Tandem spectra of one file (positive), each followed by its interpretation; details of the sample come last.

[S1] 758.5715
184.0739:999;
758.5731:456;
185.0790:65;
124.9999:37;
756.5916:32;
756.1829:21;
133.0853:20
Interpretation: [M+H]+ of PC 34:2, C42H80NO8P (rule-based lipid annotation). Retention 545 s.

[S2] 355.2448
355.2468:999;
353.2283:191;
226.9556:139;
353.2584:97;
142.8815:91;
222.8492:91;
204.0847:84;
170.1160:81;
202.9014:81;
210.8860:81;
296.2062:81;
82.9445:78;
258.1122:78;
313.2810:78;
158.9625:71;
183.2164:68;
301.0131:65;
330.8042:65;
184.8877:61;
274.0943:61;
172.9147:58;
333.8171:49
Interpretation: Unknown. Retention 671 s.

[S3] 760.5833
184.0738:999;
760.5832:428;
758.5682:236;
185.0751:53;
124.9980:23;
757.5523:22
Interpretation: Fragments are those of a phosphatidylcholine. Mass fits PC 34:1, C42H82NO8P, as [M+H]+. Only the total of carbons and double bonds is known. Retention 588 s.

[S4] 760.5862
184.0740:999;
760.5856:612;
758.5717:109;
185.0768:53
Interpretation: Fragments are those of a phosphatidylcholine. Mass fits PC 34:1, C42H82NO8P, as [M+H]+. Retention 604 s.

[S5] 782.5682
184.0729:999;
782.5676:976 = C42H82NNaO8P+ (precursor);
780.5497:273;
146.9826:263 = C4H4O4P+;
723.4857:207 = C39H73NaO8P+ (C3H9N lost);
86.0978:189;
599.5067:153;
577.5119:146;
600.5071:133;
164.9954:120;
779.6834:100;
478.3383:95;
346.7841:84;
597.4854:82;
104.1037:77;
125.0009:74;
255.2290:74 = C16H31O2+;
371.1038:74;
578.5188:74;
419.2462:72;
514.6214:72;
598.7609:69
Interpretation: Ion formula C42H82NNaO8P+; adduct and structure open. Class: Glycerophospholipids. Another ion of the same compound would help confirm this. Estimated probability 0.96. Retention 604 s.

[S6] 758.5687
184.0730:999 = C5H15NO4P+;
758.5731:634 = C42H81NO8P+ (precursor);
185.0776:90;
713.9584:32;
539.2784:29;
752.6557:21;
244.0802:21;
755.3096:21;
125.0039:20;
155.0986:20;
593.6083:20
Interpretation: Fragments are those of a phosphatidylcholine. Mass fits PC 34:2, C42H80NO8P, as [M+H]+. Retention 543 s.

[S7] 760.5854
184.0733:999 = C5H15NO4P+;
760.5832:354 = C42H83NO8P+ (precursor);
758.5680:233;
185.0748:62;
757.5414:22
Interpretation: Lipid: PC 34:1 (C42H82NO8P, [M+H]+). Only the total of carbons and double bonds is known. Retention 587 s.

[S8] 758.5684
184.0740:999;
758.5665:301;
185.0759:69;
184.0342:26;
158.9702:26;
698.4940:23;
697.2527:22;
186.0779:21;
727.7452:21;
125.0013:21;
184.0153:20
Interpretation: PC 34:2, C42H80NO8P, [M+H]+; phosphatidylcholine by its class-specific fragments. Retention 575 s.

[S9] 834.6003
184.0736:999 = C5H15NO4P+;
834.5997:376 = C48H85NO8P+ (precursor);
124.9991:60 = C2H6O4P+;
185.0793:50;
831.5718:27;
184.0390:25
Interpretation: Level 3: PC 40:6 | C48H84NO8P | [M+H]+. Retention 486 s.

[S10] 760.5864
184.0736:999 = C5H15NO4P+;
760.5870:572 = C42H83NO8P+ (precursor);
758.5675:114;
185.0796:59;
757.5432:25
Interpretation: [M+H]+ of PC 34:1, C42H82NO8P (rule-based lipid annotation). Retention 679 s.

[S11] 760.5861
184.0744:999 = C12H10NO+;
760.5883:452 = C42H83NO8P+ (precursor);
185.0764:69;
758.5712:64;
125.0000:50 = C2H6O4P+;
186.0795:22
Interpretation: [M+H]+ of PC 34:1, C42H82NO8P (rule-based lipid annotation). Retention 648 s.

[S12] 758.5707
184.0735:999 = C5H15NO4P+;
758.5702:483 = C42H81NO8P+ (precursor);
185.0751:50;
186.0769:30;
124.9991:27
Interpretation: phosphatidylcholine; PC 34:2; C42H80NO8P; [M+H]+. Retention 513 s.

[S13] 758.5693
184.0732:999 = C5H15NO4P+;
758.5690:211 = C42H81NO8P+ (precursor);
185.0745:100;
124.9976:43;
154.9542:27;
756.5519:25;
308.9122:23
Interpretation: Fragments are those of a phosphatidylcholine. Mass fits PC 34:2, C42H80NO8P, as [M+H]+. Retention 581 s.

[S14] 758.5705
184.0735:999 = C5H15NO4P+;
758.5735:358 = C42H81NO8P+ (precursor);
185.0778:55
Interpretation: Level 3: PC 34:2 | C42H80NO8P | [M+H]+. Sum composition; the individual chains are not resolved. Retention 512 s.

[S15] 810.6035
184.0732:999 = C5H15NO4P+;
810.5922:293 = C46H85NO8P+ (precursor);
185.0776:105;
807.5721:32;
806.5514:30;
808.0156:28;
808.6938:25;
339.7914:25;
697.5887:24;
750.9700:24;
185.0038:23;
771.5757:23;
385.2382:22;
323.1795:21;
578.8652:21;
623.5203:21;
98.9855:20;
422.8240:20
Interpretation: PC 38:4, C46H84NO8P, [M+H]+; phosphatidylcholine by its class-specific fragments. Retention 559 s.

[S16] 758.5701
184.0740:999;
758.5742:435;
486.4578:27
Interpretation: PC 34:2, C42H80NO8P, [M+H]+; phosphatidylcholine by its class-specific fragments. Only the total of carbons and double bonds is known. Retention 479 s.

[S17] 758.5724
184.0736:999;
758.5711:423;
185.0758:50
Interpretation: Level 3: PC 34:2 | C42H80NO8P | [M+H]+. Retention 477 s.

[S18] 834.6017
184.0735:999 = C5H15NO4P+;
834.6039:490 = C48H85NO8P+ (precursor);
185.0771:61;
125.0012:37
Interpretation: phosphatidylcholine; PC 40:6; C48H84NO8P; [M+H]+. Retention 495 s.

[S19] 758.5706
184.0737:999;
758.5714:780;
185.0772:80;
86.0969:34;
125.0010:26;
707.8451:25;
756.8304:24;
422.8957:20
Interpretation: Level 3: PC 34:2 | C42H80NO8P | [M+H]+. Retention 480 s.

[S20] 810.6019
184.0735:999 = C5H15NO4P+;
810.6016:499 = C46H85NO8P+ (precursor);
185.0772:62;
125.0012:34
Interpretation: Likely formula C46H84NO8P ([M+H]+, ion C46H85NO8P+). Estimated probability 0.97. Retention 588 s.

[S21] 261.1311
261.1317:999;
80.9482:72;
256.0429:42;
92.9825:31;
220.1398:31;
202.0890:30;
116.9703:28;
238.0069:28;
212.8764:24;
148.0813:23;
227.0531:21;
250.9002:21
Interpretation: No confident match or formula. Retention 665 s.

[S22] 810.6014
184.0742:999 = C12H10NO+;
810.6002:412 = C46H85NO8P+ (precursor);
185.0755:73;
124.9998:53 = C2H6O4P+;
807.5787:33;
808.5753:33;
186.0792:26;
806.5674:22;
808.6202:22
Interpretation: Lipid: PC 38:4 (C46H84NO8P, [M+H]+). Retention 564 s.

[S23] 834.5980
184.0736:999 = C5H15NO4P+;
834.6015:519 = C48H85NO8P+ (precursor);
86.0964:26;
185.0743:23
Interpretation: Level 3: PC 40:6 | C48H84NO8P | [M+H]+. Retention 493 s.

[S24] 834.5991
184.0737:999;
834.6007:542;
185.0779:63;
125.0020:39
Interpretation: [M+H]+ of PC 40:6, C48H84NO8P (rule-based lipid annotation). Retention 492 s.

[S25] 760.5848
184.0735:999 = C5H15NO4P+;
760.5853:590 = C42H83NO8P+ (precursor);
758.5730:139;
185.0769:58;
125.0014:48
Interpretation: PC 34:1, C42H82NO8P, [M+H]+; phosphatidylcholine by its class-specific fragments. Retention 597 s.

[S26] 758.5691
184.0740:999;
758.5735:465 = C42H81NO8P+ (precursor);
124.9983:62 = C2H6O4P+;
185.0751:53;
186.0777:27;
305.1952:27;
184.0229:21;
591.3366:20
Interpretation: Fragments are those of a phosphatidylcholine. Mass fits PC 34:2, C42H80NO8P, as [M+H]+. Only the total of carbons and double bonds is known. Retention 543 s.

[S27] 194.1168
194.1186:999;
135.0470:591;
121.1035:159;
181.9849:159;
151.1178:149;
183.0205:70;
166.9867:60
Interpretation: No annotation. Retention 520 s.

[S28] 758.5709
184.0736:999;
758.5713:315 = C42H81NO8P+ (precursor);
125.0001:155 = C2H6O4P+;
756.5567:42;
185.0779:37;
184.0192:20;
754.5215:20
Interpretation: Level 3: PC 34:2 | C42H80NO8P | [M+H]+. Retention 580 s.

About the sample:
Mass spectrometer: maXis
Sample metadata: run type: blank
Study: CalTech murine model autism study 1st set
